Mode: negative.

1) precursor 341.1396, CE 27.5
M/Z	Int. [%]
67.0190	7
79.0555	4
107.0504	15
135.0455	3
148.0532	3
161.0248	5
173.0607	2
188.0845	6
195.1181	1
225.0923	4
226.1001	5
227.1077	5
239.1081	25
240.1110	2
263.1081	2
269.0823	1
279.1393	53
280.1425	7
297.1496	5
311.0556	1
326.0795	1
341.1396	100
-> Ion C20H21O5-, likely [M-H]- of C20H22O5; structure open. Likely class: Stilbenes. Estimated probability 1.00.
Peak assignments: 67.0190: C4H3O-; 79.0555: C6H7-; 107.0504: C7H7O-; 135.0455: C8H7O2-; 161.0248: C9H5O3-; 173.0607: C11H9O2-; 188.0845: C12H12O2-•; 225.0923: C15H13O2-; 227.1077: C15H15O2-; 239.1081: C16H15O2-; 263.1081: C18H15O2- loss of C2H6O3; 279.1393: C19H19O2- loss of CH2O3; 297.1496: C19H21O3- loss of CO2; 341.1396: C20H21O5- precursor

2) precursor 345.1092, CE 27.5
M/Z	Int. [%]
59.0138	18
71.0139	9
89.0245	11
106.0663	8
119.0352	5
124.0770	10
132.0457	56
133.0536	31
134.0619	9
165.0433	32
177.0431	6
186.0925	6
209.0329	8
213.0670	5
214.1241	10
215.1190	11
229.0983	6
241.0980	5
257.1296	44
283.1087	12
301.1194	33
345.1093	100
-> Ion C17H17N2O6-, likely [M-H]- of C17H18N2O6; structure open. Estimated probability 0.98.
Peak assignments: 59.0138: C2H3O2-; 71.0139: C3H3O2-; 89.0245: C3H5O3-; 106.0663: C7H8N-; 119.0352: C4H7O4-; 124.0770: C7H10NO-; 132.0457: C8H6NO-; 133.0536: C8H7NO-•; 134.0619: C8H8NO-; 165.0433: C8H7NO3-•; 177.0431: C9H7NO3-•; 186.0925: C12H12NO-; 209.0329: C9H7NO5-•; 213.0670: C12H9N2O2-; 214.1241: C14H16NO-; 215.1190: C13H15N2O-; 229.0983: C13H13N2O2-; 241.0980: C14H13N2O2-; 257.1296: C15H17N2O2- loss of C2O4; 283.1087: C16H15N2O3- loss of CH2O3; 301.1194: C16H17N2O4- loss of CO2; 345.1093: C17H17N2O6- precursor

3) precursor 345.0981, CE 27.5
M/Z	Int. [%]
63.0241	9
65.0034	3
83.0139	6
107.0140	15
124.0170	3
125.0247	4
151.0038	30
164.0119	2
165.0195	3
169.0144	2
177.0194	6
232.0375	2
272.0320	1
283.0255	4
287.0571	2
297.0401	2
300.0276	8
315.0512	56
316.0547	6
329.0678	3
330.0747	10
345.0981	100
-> Ion C18H17O7-, likely [M-H]- of C18H18O7; structure open. Estimated probability 1.00.
Peak assignments: 63.0241: C5H3-; 65.0034: C4HO-; 83.0139: C4H3O2-; 125.0247: C6H5O3-; 165.0195: C8H5O4-; 177.0194: C9H5O4-; 315.0512: C16H11O7- loss of C2H6; 329.0678: C17H13O7- loss of CH4; 330.0747: C17H14O7-•; 345.0981: C18H17O7- precursor

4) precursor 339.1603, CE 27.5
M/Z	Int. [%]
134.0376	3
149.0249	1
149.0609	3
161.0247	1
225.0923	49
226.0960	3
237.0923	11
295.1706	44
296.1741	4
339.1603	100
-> Ion formula C21H23O4-; adduct and structure open. Estimated probability 1.00.
Peak assignments: 149.0609: C9H9O2-; 225.0923: C15H13O2-; 237.0923: C16H13O2-; 295.1706: C20H23O2- loss of CO2; 339.1603: C21H23O4- precursor

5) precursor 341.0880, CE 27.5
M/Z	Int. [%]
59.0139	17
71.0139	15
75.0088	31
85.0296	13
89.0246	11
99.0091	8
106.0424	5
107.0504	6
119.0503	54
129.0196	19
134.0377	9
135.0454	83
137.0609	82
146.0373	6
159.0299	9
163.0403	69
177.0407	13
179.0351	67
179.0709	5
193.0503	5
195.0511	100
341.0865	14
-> Ion C15H17O9-, likely [M-H]- of C15H18O9; structure open. Estimated probability 0.95.
Peak assignments: 59.0139: C2H3O2-; 71.0139: C3H3O2-; 75.0088: C2H3O3-; 85.0296: C4H5O2-; 89.0246: C3H5O3-; 99.0091: C4H3O3-; 107.0504: C7H7O-; 119.0503: C8H7O-; 129.0196: C5H5O4-; 135.0454: C8H7O2-; 137.0609: C8H9O2-; 159.0299: C6H7O5-; 163.0403: C9H7O3-; 177.0407: C6H9O6-; 179.0351: C9H7O4-; 179.0709: C10H11O3-; 193.0503: C10H9O4-; 195.0511: C6H11O7-; 341.0865: C15H17O9- precursor
Possible structures for C15H18O9 [M-H]- (probability): 0.12 O=C(C=Cc1ccc(O)cc1)OC(C(=O)O)C(O)C(O)C(O)CO (in silico); 0.03 O=C(C=Cc1ccc(O)cc1)OCC(O)C(O)C(O)C(O)C(=O)O (in silico); 0.85 not listed

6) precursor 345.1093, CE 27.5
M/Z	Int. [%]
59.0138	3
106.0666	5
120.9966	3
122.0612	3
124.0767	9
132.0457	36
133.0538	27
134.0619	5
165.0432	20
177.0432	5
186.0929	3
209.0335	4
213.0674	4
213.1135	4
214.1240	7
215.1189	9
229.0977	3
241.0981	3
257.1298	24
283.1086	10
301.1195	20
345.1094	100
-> Ion C17H17N2O6-, likely [M-H]- of C17H18N2O6; structure open. Estimated probability 0.98.
Peak assignments: 59.0138: C2H3O2-; 106.0666: C7H8N-; 122.0612: C7H8NO-; 124.0767: C7H10NO-; 132.0457: C8H6NO-; 133.0538: C8H7NO-•; 134.0619: C8H8NO-; 165.0432: C8H7NO3-•; 177.0432: C9H7NO3-•; 186.0929: C12H12NO-; 209.0335: C9H7NO5-•; 213.0674: C12H9N2O2-; 214.1240: C14H16NO-; 215.1189: C13H15N2O-; 229.0977: C13H13N2O2-; 241.0981: C14H13N2O2-; 257.1298: C15H17N2O2- loss of C2O4; 283.1086: C16H15N2O3- loss of CH2O3; 301.1195: C16H17N2O4- loss of CO2; 345.1094: C17H17N2O6- precursor

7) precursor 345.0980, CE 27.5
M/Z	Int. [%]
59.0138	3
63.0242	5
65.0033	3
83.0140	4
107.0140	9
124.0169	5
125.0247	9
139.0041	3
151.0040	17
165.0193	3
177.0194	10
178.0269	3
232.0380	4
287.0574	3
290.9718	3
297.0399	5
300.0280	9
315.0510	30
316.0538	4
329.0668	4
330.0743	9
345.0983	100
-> Ion C18H17O7-, likely [M-H]- of C18H18O7; structure open. Estimated probability 0.98.
Peak assignments: 59.0138: C2H3O2-; 63.0242: C5H3-; 65.0033: C4HO-; 83.0140: C4H3O2-; 124.0169: C6H4O3-•; 125.0247: C6H5O3-; 165.0193: C8H5O4-; 177.0194: C9H5O4-; 232.0380: C12H8O5-•; 287.0574: C15H11O6- loss of C3H6O; 315.0510: C16H11O7- loss of C2H6; 329.0668: C17H13O7- loss of CH4; 330.0743: C17H14O7-•; 345.0983: C18H17O7- precursor

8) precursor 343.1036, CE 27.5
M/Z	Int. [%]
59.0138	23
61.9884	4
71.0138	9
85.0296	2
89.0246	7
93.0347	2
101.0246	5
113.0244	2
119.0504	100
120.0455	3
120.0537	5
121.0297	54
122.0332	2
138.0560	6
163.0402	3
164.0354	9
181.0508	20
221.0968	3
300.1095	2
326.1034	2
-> Ion C15H19O9-, likely [M-H]- of C15H20O9; structure open. Estimated probability 0.92.
Peak assignments: 59.0138: C2H3O2-; 71.0138: C3H3O2-; 89.0246: C3H5O3-; 101.0246: C4H5O3-; 119.0504: C8H7O-; 121.0297: C7H5O2-; 181.0508: C9H9O4-

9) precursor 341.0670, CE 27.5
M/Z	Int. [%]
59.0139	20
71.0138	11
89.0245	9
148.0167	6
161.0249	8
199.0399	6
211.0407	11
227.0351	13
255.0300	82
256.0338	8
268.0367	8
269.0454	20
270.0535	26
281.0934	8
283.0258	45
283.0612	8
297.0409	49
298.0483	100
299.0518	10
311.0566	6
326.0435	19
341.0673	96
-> Ion C18H13O7-, likely [M-H]- of C18H14O7; structure open. Estimated probability 0.96.
Peak assignments: 59.0139: C2H3O2-; 71.0138: C3H3O2-; 89.0245: C3H5O3-; 161.0249: C9H5O3-; 199.0399: C12H7O3-; 211.0407: C13H7O3-; 227.0351: C13H7O4-; 269.0454: C15H9O5- loss of C3H4O2; 270.0535: C15H10O5-•; 283.0612: C16H11O5- loss of C2H2O2; 297.0409: C16H9O6- loss of C2H4O; 298.0483: C16H10O6-•; 311.0566: C17H11O6- loss of CH2O; 326.0435: C17H10O7-•; 341.0673: C18H13O7- precursor

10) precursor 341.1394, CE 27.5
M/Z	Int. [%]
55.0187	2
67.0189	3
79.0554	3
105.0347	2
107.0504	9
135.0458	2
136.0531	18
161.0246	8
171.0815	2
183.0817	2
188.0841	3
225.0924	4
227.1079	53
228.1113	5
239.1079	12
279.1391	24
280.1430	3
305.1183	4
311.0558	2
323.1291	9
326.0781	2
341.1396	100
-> Ion C20H21O5-, likely [M-H]- of C20H22O5; structure open. Likely class: Stilbenes. Estimated probability 0.97.
Peak assignments: 67.0189: C4H3O-; 79.0554: C6H7-; 105.0347: C7H5O-; 107.0504: C7H7O-; 135.0458: C8H7O2-; 136.0531: C8H8O2-•; 161.0246: C9H5O3-; 183.0817: C13H11O-; 225.0924: C15H13O2-; 227.1079: C15H15O2-; 239.1079: C16H15O2-; 279.1391: C19H19O2- loss of CH2O3; 305.1183: C20H17O3- loss of 2 H2O; 323.1291: C20H19O4- loss of H2O; 341.1396: C20H21O5- precursor

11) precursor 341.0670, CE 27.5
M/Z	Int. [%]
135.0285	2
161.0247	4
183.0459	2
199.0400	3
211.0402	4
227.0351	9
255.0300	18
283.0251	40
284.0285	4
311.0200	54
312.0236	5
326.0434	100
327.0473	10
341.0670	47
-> Ion C18H13O7-, likely [M-H]- of C18H14O7; structure open. Estimated probability 1.00.
Peak assignments: 227.0351: C13H7O4-; 326.0434: C17H10O7-•; 341.0670: C18H13O7- precursor

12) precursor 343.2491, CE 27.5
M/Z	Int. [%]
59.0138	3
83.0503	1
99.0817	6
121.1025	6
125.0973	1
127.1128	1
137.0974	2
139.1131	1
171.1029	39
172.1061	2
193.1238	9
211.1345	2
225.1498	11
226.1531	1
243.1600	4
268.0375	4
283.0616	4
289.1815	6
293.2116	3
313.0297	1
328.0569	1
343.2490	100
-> Ion C19H35O5-, likely [M-H]- of C19H36O5; structure open. Likely class: Fatty Acyls. Estimated probability 0.97.
Peak assignments: 59.0138: C2H3O2-; 99.0817: C6H11O-; 121.1025: C9H13-; 137.0974: C9H13O-; 171.1029: C9H15O3-; 211.1345: C12H19O3-; 225.1498: C13H21O3-; 243.1600: C13H23O4-; 293.2116: C18H29O3- loss of CH6O2; 343.2490: C19H35O5- precursor
Possible structures for C19H36O5 [M-H]- (probability): 0.30 9,13-dihydroxy-12-methoxyoctadec-10-enoic acid, CCCCCC(O)C(C=CC(O)CCCCCCCC(=O)O)OC; 0.05 9,13-dihydroxy-10-methoxyoctadec-11-enoic acid, CCCCCC(O)C=CC(OC)C(O)CCCCCCCC(=O)O; 0.04 12,13-dihydroxy-11-methoxy-9-octadecenoic acid, CCCCCC(O)C(O)C(C=CCCCCCCCC(=O)O)OC; 0.61 not listed

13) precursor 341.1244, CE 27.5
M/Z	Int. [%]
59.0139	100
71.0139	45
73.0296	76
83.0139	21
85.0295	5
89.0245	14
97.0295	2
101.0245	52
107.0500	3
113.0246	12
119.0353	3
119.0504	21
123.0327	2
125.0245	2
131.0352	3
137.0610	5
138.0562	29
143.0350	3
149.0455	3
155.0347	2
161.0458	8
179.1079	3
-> Ion C16H21O8-, likely [M-H]- of C16H22O8; structure open. Likely class: Organooxygen compounds. Estimated probability 0.97.
Peak assignments: 59.0139: C2H3O2-; 71.0139: C3H3O2-; 73.0296: C3H5O2-; 83.0139: C4H3O2-; 85.0295: C4H5O2-; 89.0245: C3H5O3-; 101.0245: C4H5O3-; 113.0246: C5H5O3-; 119.0504: C8H7O-; 137.0610: C8H9O2-; 161.0458: C6H9O5-

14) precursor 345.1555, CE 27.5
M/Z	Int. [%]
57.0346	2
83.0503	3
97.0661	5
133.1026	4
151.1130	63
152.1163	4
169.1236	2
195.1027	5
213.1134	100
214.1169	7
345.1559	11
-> Level 4: C16H25O8-.
Peak assignments: 97.0661: C6H9O-; 151.1130: C10H15O-; 195.1027: C11H15O3-; 213.1134: C11H17O4-; 345.1559: C16H25O8- precursor

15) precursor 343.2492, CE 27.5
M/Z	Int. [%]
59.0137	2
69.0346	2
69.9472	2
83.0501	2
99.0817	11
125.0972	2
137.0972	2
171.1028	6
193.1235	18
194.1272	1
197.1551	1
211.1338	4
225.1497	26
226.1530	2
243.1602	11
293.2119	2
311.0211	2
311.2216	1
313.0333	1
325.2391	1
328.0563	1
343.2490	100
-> Ion C19H35O5-, likely [M-H]- of C19H36O5; structure open. Likely class: Fatty Acyls. Estimated probability 0.98.
Peak assignments: 59.0137: C2H3O2-; 69.0346: C4H5O-; 83.0501: C5H7O-; 99.0817: C6H11O-; 125.0972: C8H13O-; 137.0972: C9H13O-; 171.1028: C9H15O3-; 211.1338: C12H19O3-; 225.1497: C13H21O3-; 243.1602: C13H23O4-; 293.2119: C18H29O3- loss of CH6O2; 343.2490: C19H35O5- precursor
Possible structures for C19H36O5 [M-H]- (probability): 0.30 9,13-dihydroxy-12-methoxyoctadec-10-enoic acid, CCCCCC(O)C(C=CC(O)CCCCCCCC(=O)O)OC; 0.05 9,13-dihydroxy-10-methoxyoctadec-11-enoic acid, CCCCCC(O)C=CC(OC)C(O)CCCCCCCC(=O)O; 0.04 12,13-dihydroxy-11-methoxy-9-octadecenoic acid, CCCCCC(O)C(O)C(C=CCCCCCCCC(=O)O)OC; 0.61 not listed

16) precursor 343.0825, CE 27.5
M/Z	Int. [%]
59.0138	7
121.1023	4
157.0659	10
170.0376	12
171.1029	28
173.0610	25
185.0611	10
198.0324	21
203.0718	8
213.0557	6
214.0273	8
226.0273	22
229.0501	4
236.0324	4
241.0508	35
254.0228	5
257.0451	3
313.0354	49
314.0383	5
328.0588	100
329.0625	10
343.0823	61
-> Ion formula C18H15O7-; adduct and structure open. Estimated probability 1.00.
Peak assignments: 59.0138: C2H3O2-; 157.0659: C11H9O-; 170.0376: C11H6O2-•; 173.0610: C11H9O2-; 185.0611: C12H9O2-; 203.0718: C12H11O3-; 213.0557: C13H9O3-; 229.0501: C13H9O4-; 241.0508: C14H9O4-; 313.0354: C16H9O7- loss of C2H6; 328.0588: C17H12O7-•; 343.0823: C18H15O7- precursor

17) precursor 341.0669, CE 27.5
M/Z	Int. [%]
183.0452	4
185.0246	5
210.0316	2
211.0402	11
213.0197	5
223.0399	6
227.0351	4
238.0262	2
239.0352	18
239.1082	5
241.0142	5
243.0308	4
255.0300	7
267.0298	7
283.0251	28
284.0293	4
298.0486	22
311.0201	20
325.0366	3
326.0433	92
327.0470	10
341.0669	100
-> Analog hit: Afrormosin | COc1ccc(-c2coc3cc(O)c(OC)cc3c2=O)cc1 | [M-H]- | delta +43.9898 | +CO2. Likely C18H14O7, observed as [M-H]-. The formula is firmer than the structure. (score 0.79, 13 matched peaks).
Peak assignments: 183.0452: C12H7O2-; 211.0402: C13H7O3-; 227.0351: C13H7O4-; 298.0486: C16H10O6-•; 325.0366: C17H9O7- loss of CH4; 326.0433: C17H10O7-•; 341.0669: C18H13O7- precursor

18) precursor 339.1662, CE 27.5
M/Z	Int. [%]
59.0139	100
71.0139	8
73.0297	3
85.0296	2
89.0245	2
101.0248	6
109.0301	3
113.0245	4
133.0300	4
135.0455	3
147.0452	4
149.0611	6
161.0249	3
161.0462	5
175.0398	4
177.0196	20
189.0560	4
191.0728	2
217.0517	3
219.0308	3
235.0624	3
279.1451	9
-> Ion formula C14H27O9-; adduct and structure open. Estimated probability 1.00.
Peak assignments: 59.0139: C2H3O2-; 71.0139: C3H3O2-; 101.0248: C4H5O3-; 147.0452: C9H7O2-; 149.0611: C9H9O2-; 161.0462: C6H9O5-; 175.0398: C10H7O3-; 177.0196: C9H5O4-; 279.1451: C12H23O7- loss of C2H4O2

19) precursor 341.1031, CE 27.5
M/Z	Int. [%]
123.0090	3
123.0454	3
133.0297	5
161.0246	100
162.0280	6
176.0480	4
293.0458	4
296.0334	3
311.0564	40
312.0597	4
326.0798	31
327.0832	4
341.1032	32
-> Ion C19H17O6-, likely [M-H]- of C19H18O6; structure open. Likely class: Isoflavonoids. Estimated probability 1.00.
Peak assignments: 133.0297: C8H5O2-; 161.0246: C9H5O3-; 311.0564: C17H11O6- loss of C2H6; 326.0798: C18H14O6-•; 341.1032: C19H17O6- precursor
Possible structures for C19H18O6 [M-H]- (probability): 0.25 Mundoserone, COc1ccc2c(c1)OC1COc3cc(OC)c(OC)cc3C1C2=O; 0.08 12a-HYDROXY-5-DEOXYDEHYDROMUNDUSERONE, COc1ccc2c(c1)OC1(O)COc3cc(OC)c(OC)cc3C1=C2; 0.67 not listed

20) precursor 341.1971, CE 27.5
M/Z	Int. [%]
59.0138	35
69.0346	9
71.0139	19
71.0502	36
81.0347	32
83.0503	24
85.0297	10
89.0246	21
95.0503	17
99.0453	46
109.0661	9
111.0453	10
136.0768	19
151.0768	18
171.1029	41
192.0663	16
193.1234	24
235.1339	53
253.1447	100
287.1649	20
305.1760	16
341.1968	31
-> Ion C18H29O6-, likely [M-H]- of C18H30O6; structure open. Estimated probability 0.99.
Peak assignments: 59.0138: C2H3O2-; 69.0346: C4H5O-; 71.0139: C3H3O2-; 71.0502: C4H7O-; 81.0347: C5H5O-; 83.0503: C5H7O-; 85.0297: C4H5O2-; 89.0246: C3H5O3-; 95.0503: C6H7O-; 99.0453: C5H7O2-; 109.0661: C7H9O-; 111.0453: C6H7O2-; 151.0768: C9H11O2-; 171.1029: C9H15O3-; 193.1234: C12H17O2-; 235.1339: C14H19O3-; 253.1447: C14H21O4- loss of C4H8O2; 287.1649: C18H23O3- loss of 3 H2O; 305.1760: C18H25O4- loss of 2 H2O; 341.1968: C18H29O6- precursor

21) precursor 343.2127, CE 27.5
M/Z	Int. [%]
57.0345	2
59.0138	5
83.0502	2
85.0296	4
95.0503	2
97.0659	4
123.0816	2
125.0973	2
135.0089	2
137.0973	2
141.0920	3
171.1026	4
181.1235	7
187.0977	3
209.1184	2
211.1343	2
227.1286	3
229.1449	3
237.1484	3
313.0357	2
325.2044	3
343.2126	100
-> Ion formula C18H31O6-; adduct and structure open. Estimated probability 1.00.
Peak assignments: 57.0345: C3H5O-; 59.0138: C2H3O2-; 83.0502: C5H7O-; 85.0296: C4H5O2-; 95.0503: C6H7O-; 97.0659: C6H9O-; 123.0816: C8H11O-; 125.0973: C8H13O-; 137.0973: C9H13O-; 141.0920: C8H13O2-; 171.1026: C9H15O3-; 181.1235: C11H17O2-; 187.0977: C9H15O4-; 209.1184: C12H17O3-; 211.1343: C12H19O3-; 227.1286: C12H19O4-; 229.1449: C12H21O4-; 343.2126: C18H31O6- precursor

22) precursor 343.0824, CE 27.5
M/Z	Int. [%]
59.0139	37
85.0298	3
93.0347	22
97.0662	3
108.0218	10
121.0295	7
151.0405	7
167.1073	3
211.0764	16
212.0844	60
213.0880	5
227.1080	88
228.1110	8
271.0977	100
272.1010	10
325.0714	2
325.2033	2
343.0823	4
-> Ion formula C18H15O7-; adduct and structure open. Estimated probability 0.98.
Peak assignments: 59.0139: C2H3O2-; 93.0347: C6H5O-; 108.0218: C6H4O2-•; 121.0295: C7H5O2-; 151.0405: C8H7O3-; 211.0764: C14H11O2-; 212.0844: C14H12O2-•; 227.1080: C15H15O2-; 271.0977: C16H15O4- loss of C2O3; 343.0823: C18H15O7- precursor

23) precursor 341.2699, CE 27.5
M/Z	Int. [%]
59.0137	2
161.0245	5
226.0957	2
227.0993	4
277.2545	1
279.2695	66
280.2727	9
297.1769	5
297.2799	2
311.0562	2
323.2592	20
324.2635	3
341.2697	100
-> Ion C20H37O4-, likely [M-H]- of C20H38O4; structure open. Likely class: Fatty Acyls. Estimated probability 0.96.
Peak assignments: 279.2695: C19H35O- loss of CH2O3; 323.2592: C20H35O3- loss of H2O; 341.2697: C20H37O4- precursor
Possible structures for C20H38O4 [M-H]- (probability): 0.29 Eicosanedioic acid, O=C(O)CCCCCCCCCCCCCCCCCCC(=O)O; 0.08 2,6,10,14-tetramethylhexadecanedioic acid, CC(CCCC(C)CCCC(C)C(=O)O)CCCC(C)CC(=O)O; 0.63 not listed

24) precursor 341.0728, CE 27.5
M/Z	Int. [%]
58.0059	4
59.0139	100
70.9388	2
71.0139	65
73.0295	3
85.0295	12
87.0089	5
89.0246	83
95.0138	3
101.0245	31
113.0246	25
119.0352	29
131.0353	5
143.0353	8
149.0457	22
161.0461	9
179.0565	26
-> Formula C10H16O10 ([M+HCOO]-), rings plus double bonds: 3. No structure assigned.
Peak assignments: 59.0139: C2H3O2-; 71.0139: C3H3O2-; 85.0295: C4H5O2-; 87.0089: C3H3O3-; 89.0246: C3H5O3-; 101.0245: C4H5O3-; 113.0246: C5H5O3-; 119.0352: C4H7O4-; 131.0353: C5H7O4-; 143.0353: C6H7O4-; 149.0457: C5H9O5-; 161.0461: C6H9O5-; 179.0565: C6H11O6-

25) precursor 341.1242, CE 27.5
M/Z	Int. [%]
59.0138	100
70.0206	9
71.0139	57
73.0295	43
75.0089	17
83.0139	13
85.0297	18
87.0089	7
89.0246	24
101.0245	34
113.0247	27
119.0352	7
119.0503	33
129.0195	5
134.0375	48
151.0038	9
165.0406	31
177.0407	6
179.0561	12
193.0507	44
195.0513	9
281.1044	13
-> Ion formula C16H21O8-; adduct and structure open. Estimated probability 0.99.
Peak assignments: 59.0138: C2H3O2-; 71.0139: C3H3O2-; 73.0295: C3H5O2-; 75.0089: C2H3O3-; 83.0139: C4H3O2-; 85.0297: C4H5O2-; 87.0089: C3H3O3-; 89.0246: C3H5O3-; 101.0245: C4H5O3-; 113.0247: C5H5O3-; 119.0352: C4H7O4-; 119.0503: C8H7O-; 129.0195: C5H5O4-; 134.0375: C8H6O2-•; 165.0406: C5H9O6-; 177.0407: C6H9O6-; 179.0561: C6H11O6-; 193.0507: C10H9O4-; 195.0513: C6H11O7-; 281.1044: C14H17O6- loss of C2H4O2

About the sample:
Species named by the depositors: Amorpha fruticosa
Mass spectrometer: Q Exactive
Project: Reference metabolome of Amorpha fruticosa, several tissues, redundant spectra removed
